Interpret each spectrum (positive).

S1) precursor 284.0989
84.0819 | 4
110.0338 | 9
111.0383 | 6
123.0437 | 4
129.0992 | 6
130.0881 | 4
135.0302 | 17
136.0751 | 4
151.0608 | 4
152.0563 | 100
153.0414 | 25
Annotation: Ion C10H14N5O5+, likely [M+H]+ of C10H13N5O5; structure open. Class: Purine nucleosides. tR 0.6 min.
Possible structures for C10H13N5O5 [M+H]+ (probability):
- Guanosine, Nc1nc2c(ncn2C2OC(CO)C(O)C2O)c(=O)[nH]1: 40%
- other: 60%
Assigned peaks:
- 110.0338 C4H4N3O+ (C6H10N2O4 lost)
- 123.0437 C7H7O2+ (C3H7N5O3 lost)
- 135.0302 C5H3N4O+ (C5H11NO4 lost)
- 136.0751 C8H10NO+ (C2H4N4O4 lost)
- 151.0608 C6H7N4O+ (C4H7NO4 lost)
- 152.0563 C5H6N5O+ (C5H8O4 lost)
- 153.0414 C7H7NO3+•

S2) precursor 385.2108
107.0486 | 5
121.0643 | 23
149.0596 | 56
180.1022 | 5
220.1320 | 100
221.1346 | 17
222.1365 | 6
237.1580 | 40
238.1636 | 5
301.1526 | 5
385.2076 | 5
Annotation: Ion formula C22H29N2O4+; adduct and structure open. tR 2.2 min.
Assigned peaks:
- 107.0486 C7H7O+
- 121.0643 C8H9O+
- 149.0596 C9H9O2+
- 180.1022 C10H14NO2+
- 220.1320 C13H18NO2+ (C9H11NO2 lost)
- 301.1526 C17H21N2O3+ (C5H8O lost)
- 385.2076 C22H29N2O4+ precursor

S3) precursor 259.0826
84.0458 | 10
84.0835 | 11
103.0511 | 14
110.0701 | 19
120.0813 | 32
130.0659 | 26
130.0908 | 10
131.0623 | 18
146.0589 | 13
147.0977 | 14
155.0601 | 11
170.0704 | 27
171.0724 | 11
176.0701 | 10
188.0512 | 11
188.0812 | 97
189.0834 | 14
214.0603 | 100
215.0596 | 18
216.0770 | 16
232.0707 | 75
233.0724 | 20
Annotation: Ion C12H11N4O3+, likely [M+H]+ of C12H10N4O3; structure open. Class: Pteridines and derivatives. tR 1.8 min.
Possible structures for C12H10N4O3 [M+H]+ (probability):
- 11-hydroxylumichrome, Cc1cc2nc3[nH]c(=O)[nH]c(=O)c3nc2cc1CO: 30%
- 8-(hydroxymethyl)-7-methyl-1H-benzo[g]pteridine-2,4-dione, Cc1cc2nc3c(=O)[nH]c(=O)nc-3[nH]c2cc1CO (in silico): 6%
- other: 64%
Assigned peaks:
- 146.0589 C9H8NO+ (C3H3N3O2 lost)
- 155.0601 C10H7N2+ (C2H4N2O3 lost)
- 170.0704 C10H8N3+ (C2H3NO3 lost)
- 176.0701 C10H10NO2+ (C2HN3O lost)
- 188.0812 C10H10N3O+ (C2HNO2 lost)
- 214.0603 C11H8N3O2+ (CH3NO lost)
- 216.0770 C11H10N3O2+ (HNCO lost)
- 232.0707 C11H10N3O3+ (HCN lost)

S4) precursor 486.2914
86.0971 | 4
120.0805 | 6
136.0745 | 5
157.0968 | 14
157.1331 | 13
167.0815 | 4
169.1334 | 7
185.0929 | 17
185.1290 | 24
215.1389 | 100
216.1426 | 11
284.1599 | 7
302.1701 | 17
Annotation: Ion C22H40N5O7+, likely [M+H]+ of C22H39N5O7; structure open. Class: Polypeptides. tR 1.8 min.
Possible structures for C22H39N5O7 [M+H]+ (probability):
- CC(C)CC(N)C(=O)NC(C)C(=O)NC(CO)C(=O)N1CCCC1C(=O)NC(C(=O)O)C(C)C (in silico): 9%
- CC(C)CC(NC(=O)C(C)N)C(=O)NC(CO)C(=O)N1CCCC1C(=O)NC(C(=O)O)C(C)C (in silico): 3%
- other: 88%
Assigned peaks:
- 86.0971 C5H12N+
- 120.0805 C8H10N+
- 157.0968 C7H13N2O2+
- 157.1331 C8H17N2O+
- 167.0815 C8H11N2O2+
- 169.1334 C9H17N2O+
- 185.1290 C9H17N2O2+
- 215.1389 C10H19N2O3+
- 284.1599 C13H22N3O4+
- 302.1701 C13H24N3O5+ (C9H16N2O2 lost)

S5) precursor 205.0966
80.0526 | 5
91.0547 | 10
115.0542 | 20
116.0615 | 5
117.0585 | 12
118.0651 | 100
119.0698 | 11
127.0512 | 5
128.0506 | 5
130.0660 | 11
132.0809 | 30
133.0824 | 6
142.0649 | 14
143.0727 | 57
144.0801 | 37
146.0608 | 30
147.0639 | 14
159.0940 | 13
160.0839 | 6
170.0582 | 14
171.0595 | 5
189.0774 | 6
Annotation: Level 3: C11H12N2O2 | [M+H]+ | Tryptophan or isomer | NC(Cc1c[nH]c2ccccc12)C(=O)O. Belongs to Organoheterocyclic compounds > Indoles and derivatives. tR 1.2 min.
Assigned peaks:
- 91.0547 C7H7+ (C4H6N2O2 lost)
- 115.0542 C9H7+ (C2H6N2O2 lost)
- 118.0651 C8H8N+ (C3H5NO2 lost)
- 132.0809 C9H10N+ (C2H3NO2 lost)
- 142.0649 C10H8N+ (CH5NO2 lost)
- 143.0727 C10H9N+•
- 144.0801 C10H10N+ (CH3NO2 lost)

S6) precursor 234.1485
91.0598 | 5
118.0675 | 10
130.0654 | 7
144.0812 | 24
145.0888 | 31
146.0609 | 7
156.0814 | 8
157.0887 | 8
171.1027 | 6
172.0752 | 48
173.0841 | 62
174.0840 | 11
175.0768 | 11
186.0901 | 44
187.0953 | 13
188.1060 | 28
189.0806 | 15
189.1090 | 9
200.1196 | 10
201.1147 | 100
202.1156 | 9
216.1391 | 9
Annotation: Ion formula C14H20NO2+; adduct and structure open. Class: Indoles and derivatives. tR 2.1 min.
Assigned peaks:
- 130.0654 C9H8N+ (C5H12O2 lost)
- 144.0812 C10H10N+ (C4H10O2 lost)
- 145.0888 C10H11N+•
- 156.0814 C11H10N+ (C3H10O2 lost)
- 172.0752 C11H10NO+ (C3H10O lost)
- 173.0841 C11H11NO+•
- 186.0901 C12H12NO+ (C2H8O lost)
- 188.1060 C12H14NO+ (C2H6O lost)
- 201.1147 C13H15NO+•

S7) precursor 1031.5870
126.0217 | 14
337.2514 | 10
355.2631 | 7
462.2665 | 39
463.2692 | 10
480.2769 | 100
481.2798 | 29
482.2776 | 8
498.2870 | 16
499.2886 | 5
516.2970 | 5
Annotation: Ion formula C52H91N2O14S2+; adduct and structure open. Class: Steroids and steroid derivatives. tR 2.1 min.
Possible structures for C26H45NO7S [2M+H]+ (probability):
- taurohyocholic acid, CC(CCC(=O)NCCS(=O)(=O)O)C1CCC2C3C(O)C(O)C4CC(O)CCC4(C)C3CCC12C: 30%
- other: 70%
Assigned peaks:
- 126.0217 C2H8NO3S+
- 355.2631 C24H35O2+
- 482.2776 C22H44NO8S+

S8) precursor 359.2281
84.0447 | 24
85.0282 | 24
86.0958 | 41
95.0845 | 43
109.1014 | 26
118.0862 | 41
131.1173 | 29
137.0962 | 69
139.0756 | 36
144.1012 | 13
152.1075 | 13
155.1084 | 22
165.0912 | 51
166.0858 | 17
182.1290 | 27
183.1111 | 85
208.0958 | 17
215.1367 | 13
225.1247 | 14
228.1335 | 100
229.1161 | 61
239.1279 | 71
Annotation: Ion C16H31N4O5+, likely [M+H]+ of C16H30N4O5; structure open. tR 1.8 min.
Assigned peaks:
- 84.0447 C4H6NO+
- 85.0282 C4H5O2+
- 86.0958 C5H12N+
- 95.0845 C7H11+
- 109.1014 C8H13+
- 118.0862 C5H12NO2+
- 131.1173 C6H15N2O+
- 137.0962 C9H13O+
- 139.0756 C8H11O2+
- 144.1012 C7H14NO2+
- 152.1075 C9H14NO+
- 165.0912 C10H13O2+ (C6H18N4O3 lost)
- 166.0858 C9H12NO2+ (C7H19N3O3 lost)
- 182.1290 C9H16N3O+ (C7H15NO4 lost)
- 225.1247 C14H15N3+•
- 228.1335 C10H18N3O3+ (C6H13NO2 lost)
- 239.1279 C13H19O4+ (C3H12N4O lost)

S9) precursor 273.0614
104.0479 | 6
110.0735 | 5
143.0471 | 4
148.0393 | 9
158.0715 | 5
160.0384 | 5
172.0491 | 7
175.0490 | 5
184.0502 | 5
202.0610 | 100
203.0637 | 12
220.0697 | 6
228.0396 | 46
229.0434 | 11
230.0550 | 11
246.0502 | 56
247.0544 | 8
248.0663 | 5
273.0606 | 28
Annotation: Ion C12H9N4O4+, likely [M+H]+ of C12H8N4O4; structure open. Class: Pteridines and derivatives. tR 1.9 min.
Possible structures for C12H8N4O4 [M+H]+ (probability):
- 10-methyl-2,4-dioxobenzo[g]pteridine-7-carboxylic acid, Cn1c2nc(=O)[nH]c(=O)c-2nc2cc(C(=O)O)ccc21: 25%
- 7-methyl-2,4-dioxo-1H-benzo[g]pteridine-8-carboxylic acid, Cc1cc2nc3c(=O)[nH]c(=O)[nH]c3nc2cc1C(=O)O: 18%
- 8-methyl-2,4-dioxo-1H-benzo[g]pteridine-7-carboxylic acid, Cc1cc2nc3[nH]c(=O)[nH]c(=O)c3nc2cc1C(=O)O: 11%
- 4-(2,6-dioxo-3,5-dihydropurin-8-yl)benzoic acid, O=C1NC(=O)C2N=C(c3ccc(C(=O)O)cc3)N=C2N1: 5%
- other: 41%
Assigned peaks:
- 148.0393 C8H6NO2+ (C4H3N3O2 lost)
- 158.0715 C9H8N3+ (C3HNO4 lost)
- 160.0384 C9H6NO2+ (C3H3N3O2 lost)
- 175.0490 C9H7N2O2+ (C3H2N2O2 lost)
- 184.0502 C10H6N3O+ (C2H3NO3 lost)
- 202.0610 C10H8N3O2+ (C2HNO2 lost)
- 228.0396 C11H6N3O3+ (CH3NO lost)
- 230.0550 C11H8N3O3+ (HNCO lost)
- 246.0502 C11H8N3O4+ (HCN lost)
- 273.0606 C12H9N4O4+ precursor

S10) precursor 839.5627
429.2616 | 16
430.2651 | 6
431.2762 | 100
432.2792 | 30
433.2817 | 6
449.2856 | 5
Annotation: Ion formula C48H80NaO10+; adduct and structure open. Class: Steroids and steroid derivatives. tR 2.6 min.
Assigned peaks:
- 449.2856 C24H42NaO6+

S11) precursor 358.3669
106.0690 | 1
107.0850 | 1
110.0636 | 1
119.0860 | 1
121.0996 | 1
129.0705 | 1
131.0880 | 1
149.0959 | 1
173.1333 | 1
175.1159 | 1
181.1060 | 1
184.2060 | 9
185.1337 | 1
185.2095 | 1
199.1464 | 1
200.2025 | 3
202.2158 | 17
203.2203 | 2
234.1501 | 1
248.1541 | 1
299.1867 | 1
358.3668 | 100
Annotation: Ion formula C22H48NO2+; adduct and structure open. tR 2.4 min.
Assigned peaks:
- 107.0850 C8H11+
- 184.2060 C12H26N+ (C10H22O2 lost)
- 202.2158 C12H28NO+ (C10H20O lost)
- 358.3668 C22H48NO2+ precursor

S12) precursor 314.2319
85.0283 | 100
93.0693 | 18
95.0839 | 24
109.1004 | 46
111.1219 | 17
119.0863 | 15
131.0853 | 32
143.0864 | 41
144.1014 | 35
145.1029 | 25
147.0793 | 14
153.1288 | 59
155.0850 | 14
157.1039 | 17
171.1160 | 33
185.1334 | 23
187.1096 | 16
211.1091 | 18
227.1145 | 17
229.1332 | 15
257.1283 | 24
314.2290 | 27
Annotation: Lipid: CAR 10:1 (C17H31NO4, [M+H]+). Double-bond position and branching are not determined. tR 2.4 min.
Assigned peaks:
- 85.0283 C4H5O2+
- 93.0693 C7H9+
- 109.1004 C8H13+
- 131.0853 C10H11+ (C7H21NO4 lost)
- 144.1014 C7H14NO2+ (C10H18O2 lost)
- 147.0793 C10H11O+ (C7H21NO3 lost)
- 155.0850 C12H11+ (C5H21NO4 lost)
- 171.1160 C13H15+ (C4H17NO4 lost)
- 314.2290 C17H32NO4+ precursor

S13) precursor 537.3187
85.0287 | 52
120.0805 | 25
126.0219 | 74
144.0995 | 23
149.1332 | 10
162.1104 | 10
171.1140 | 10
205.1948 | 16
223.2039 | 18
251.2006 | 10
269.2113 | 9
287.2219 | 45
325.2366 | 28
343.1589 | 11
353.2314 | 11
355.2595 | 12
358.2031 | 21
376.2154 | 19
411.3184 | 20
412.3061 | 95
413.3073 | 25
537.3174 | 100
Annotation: Ion C25H49N2O8S+, likely [M+H]+ of C25H48N2O8S; structure open. Class: Fatty Acyls. tR 2.3 min.
Possible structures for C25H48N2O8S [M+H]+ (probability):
- C[N+](C)(C)CC(CC(=O)[O-])OC(=O)CCCCCCCCCCCCCCC(=O)NCCS(=O)(=O)O (in silico): 22%
- other: 78%
Assigned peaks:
- 85.0287 C4H5O2+
- 120.0805 C8H10N+
- 126.0219 C2H8NO3S+
- 205.1948 C15H25+
- 251.2006 C16H27O2+
- 269.2113 C16H29O3+
- 287.2219 C16H31O4+
- 325.2366 C19H33O4+
- 353.2314 C20H33O5+ (C5H16N2O3S lost)
- 355.2595 C19H35N2O4+ (C6H14O4S lost)
- 358.2031 C18H32NO4S+ (C7H17NO4 lost)
- 376.2154 C18H34NO5S+ (C7H15NO3 lost)
- 412.3061 C23H42NO5+ (C2H7NO3S lost)
- 537.3174 C25H49N2O8S+ precursor

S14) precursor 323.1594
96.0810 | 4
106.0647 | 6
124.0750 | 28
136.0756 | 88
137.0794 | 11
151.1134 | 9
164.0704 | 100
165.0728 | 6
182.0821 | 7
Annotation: Ion formula C16H23N2O5+; adduct and structure open. tR 2.0 min.
Assigned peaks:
- 96.0810 C6H10N+
- 106.0647 C7H8N+
- 124.0750 C7H10NO+ (C9H13NO4 lost)
- 136.0756 C8H10NO+ (C8H13NO4 lost)
- 164.0704 C9H10NO2+ (C7H13NO3 lost)

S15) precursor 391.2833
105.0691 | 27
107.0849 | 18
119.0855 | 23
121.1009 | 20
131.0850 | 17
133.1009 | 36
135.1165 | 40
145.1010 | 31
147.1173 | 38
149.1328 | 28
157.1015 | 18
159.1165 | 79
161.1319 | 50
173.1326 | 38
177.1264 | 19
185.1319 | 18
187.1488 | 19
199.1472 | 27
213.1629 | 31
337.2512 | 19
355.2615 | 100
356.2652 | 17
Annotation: Ion C24H39O4+, likely [M+H]+ of C24H38O4; structure open. Class: Steroids and steroid derivatives. tR 2.4 min.
Possible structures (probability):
- CC(CCC(=O)O)C1CCC2C3CC(=O)C4CC(O)CCC4(C)C3CCC12C as [M+H]+: 16%
- 3beta,7beta-Dihydroxychol-5-en-24-oic Acid, CC(CCC(=O)O)C1CCC2C3C(O)C=C4CC(O)CCC4(C)C3CCC12C as [M+H]+: 6%
- Muricholic acid, CC(CCC(=O)O)C1CCC2C3C(O)C(O)C4CC(O)CCC4(C)C3CCC12C as [M+H-H2O]+: 4%
- 12alpha-hydroxy-3-oxo-5beta-cholan-24-oate, CC(CCC(=O)O)C1CCC2C3CCC4CC(=O)CCC4(C)C3CC(O)C12C as [M+H]+: 4%
- other: 70%
Assigned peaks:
- 105.0691 C8H9+
- 107.0849 C8H11+
- 119.0855 C9H11+
- 121.1009 C9H13+
- 131.0850 C10H11+
- 133.1009 C10H13+
- 135.1165 C10H15+
- 145.1010 C11H13+
- 147.1173 C11H15+
- 149.1328 C11H17+
- 157.1015 C12H13+
- 159.1165 C12H15+
- 161.1319 C12H17+
- 173.1326 C13H17+
- 177.1264 C12H17O+
- 185.1319 C14H17+
- 199.1472 C15H19+ (C9H20O4 lost)
- 213.1629 C16H21+ (C8H18O4 lost)
- 337.2512 C24H33O+ (3 H2O lost)
- 355.2615 C24H35O2+ (2 H2O lost)

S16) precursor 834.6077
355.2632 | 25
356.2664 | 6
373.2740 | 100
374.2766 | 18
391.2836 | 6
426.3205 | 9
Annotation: Ion formula C48H84NO10+; adduct and structure open. Class: Steroids and steroid derivatives. tR 2.6 min.
Assigned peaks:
- 355.2632 C24H35O2+
- 373.2740 C24H37O3+
- 391.2836 C24H39O4+
- 426.3205 C24H44NO5+

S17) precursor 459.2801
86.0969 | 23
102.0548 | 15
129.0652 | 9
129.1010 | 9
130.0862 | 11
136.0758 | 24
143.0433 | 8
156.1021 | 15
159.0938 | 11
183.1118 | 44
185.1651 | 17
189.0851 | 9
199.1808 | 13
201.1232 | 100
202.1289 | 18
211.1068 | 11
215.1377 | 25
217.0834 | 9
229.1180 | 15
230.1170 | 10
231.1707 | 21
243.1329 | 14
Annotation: Ion C21H39N4O7+, likely [M+H]+ of C21H38N4O7; structure open. tR 1.9 min.
Possible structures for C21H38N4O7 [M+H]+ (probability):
- CC(C)CC(NC(=O)C(NC(=O)C(N)CCC(=O)O)C(C)C)C(=O)NC(C(=O)O)C(C)C (in silico): 11%
- CCC(C)C(NC(=O)C(NC(=O)C(N)CCC(=O)O)C(C)C)C(=O)NC(C(=O)O)C(C)C (in silico): 4%
- other: 85%
Assigned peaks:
- 86.0969 C5H12N+
- 102.0548 C4H8NO2+
- 129.0652 C5H9N2O2+
- 129.1010 C6H13N2O+
- 130.0862 C6H12NO2+
- 136.0758 C8H10NO+
- 156.1021 C8H14NO2+
- 183.1118 C9H15N2O2+
- 185.1651 C10H21N2O+
- 199.1808 C11H23N2O+
- 201.1232 C9H17N2O3+
- 211.1068 C10H15N2O3+
- 215.1377 C10H19N2O3+
- 229.1180 C10H17N2O4+
- 230.1170 C14H16NO2+
- 231.1707 C11H23N2O3+
- 243.1329 C11H19N2O4+

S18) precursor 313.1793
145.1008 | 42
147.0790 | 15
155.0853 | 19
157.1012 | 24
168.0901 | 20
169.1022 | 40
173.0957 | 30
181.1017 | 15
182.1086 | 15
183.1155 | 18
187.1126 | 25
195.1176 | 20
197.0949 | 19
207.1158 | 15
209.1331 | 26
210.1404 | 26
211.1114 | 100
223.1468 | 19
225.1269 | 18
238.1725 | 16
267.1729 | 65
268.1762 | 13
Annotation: Ion C20H25O3+, likely [M+H]+ of C20H24O3; structure open. tR 2.3 min.
Possible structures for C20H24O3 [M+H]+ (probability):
- CCc1c(C)ccc2c1C(=O)CC1C3(C)CCCC21COC3=O: 26%
- C=C(C)c1ccc2c(c1)C(=O)CC1C(C)(C(=O)O)CCCC21C (in silico): 8%
- CCc1c(C)ccc2c1C(=O)CC1C3(C)CCCC21OCC3=O: 4%
- other: 62%
Assigned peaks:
- 145.1008 C11H13+ (C9H12O3 lost)
- 155.0853 C12H11+ (C8H14O3 lost)
- 157.1012 C12H13+ (C8H12O3 lost)
- 173.0957 C12H13O+ (C8H12O2 lost)
- 181.1017 C14H13+ (C6H12O3 lost)
- 182.1086 C14H14+•
- 183.1155 C14H15+ (C6H10O3 lost)
- 197.0949 C14H13O+ (C6H12O2 lost)
- 207.1158 C16H15+ (C4H10O3 lost)
- 209.1331 C16H17+ (C4H8O3 lost)
- 210.1404 C16H18+•
- 211.1114 C15H15O+ (C5H10O2 lost)
- 223.1468 C17H19+ (C3H6O3 lost)
- 225.1269 C16H17O+ (C4H8O2 lost)
- 267.1729 C19H23O+ (CH2O2 lost)

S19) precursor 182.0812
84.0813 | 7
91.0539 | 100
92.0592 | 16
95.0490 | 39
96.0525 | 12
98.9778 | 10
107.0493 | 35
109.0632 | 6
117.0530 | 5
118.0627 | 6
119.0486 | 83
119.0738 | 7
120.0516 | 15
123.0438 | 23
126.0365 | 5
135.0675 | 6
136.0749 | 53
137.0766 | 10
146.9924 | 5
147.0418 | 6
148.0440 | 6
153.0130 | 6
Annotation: Formula C9H11NO3, ion [M+H]+. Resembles Tyrosine (NC(Cc1ccc(O)cc1)C(=O)O) but not peak for peak; possibly an isomer. The isomer 3-Hydroxyphenylalanine (NC(Cc1cccc(O)c1)C(=O)O) fits about as well. Class: Carboxylic acids and derivatives. tR 0.4 min.
Assigned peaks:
- 91.0539 C7H7+ (C2H5NO3 lost)
- 95.0490 C6H7O+ (C3H5NO2 lost)
- 107.0493 C7H7O+ (C2H5NO2 lost)
- 119.0486 C8H7O+ (CH5NO2 lost)
- 123.0438 C7H7O2+ (C2H5NO lost)
- 136.0749 C8H10NO+ (CH2O2 lost)

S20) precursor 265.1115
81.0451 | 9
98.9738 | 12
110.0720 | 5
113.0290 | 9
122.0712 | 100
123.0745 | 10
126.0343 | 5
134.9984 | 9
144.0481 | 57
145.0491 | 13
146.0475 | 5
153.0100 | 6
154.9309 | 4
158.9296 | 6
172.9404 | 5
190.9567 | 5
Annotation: Ion formula C12H17N4OS+; adduct and structure open. Class: Diazines. tR 0.3 min.
Assigned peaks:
- 81.0451 C4H5N2+ (C8H12N2OS lost)
- 122.0712 C6H8N3+ (C6H9NOS lost)
- 144.0481 C6H10NOS+ (C6H7N3 lost)

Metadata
Organism: Mus musculus
Mass spectrometer: impact
Sample: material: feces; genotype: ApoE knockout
Data set: ApoE-Knockout Mice Hypoxia Antibiotics
Keywords: Fecal, Mouse, Hypoxia
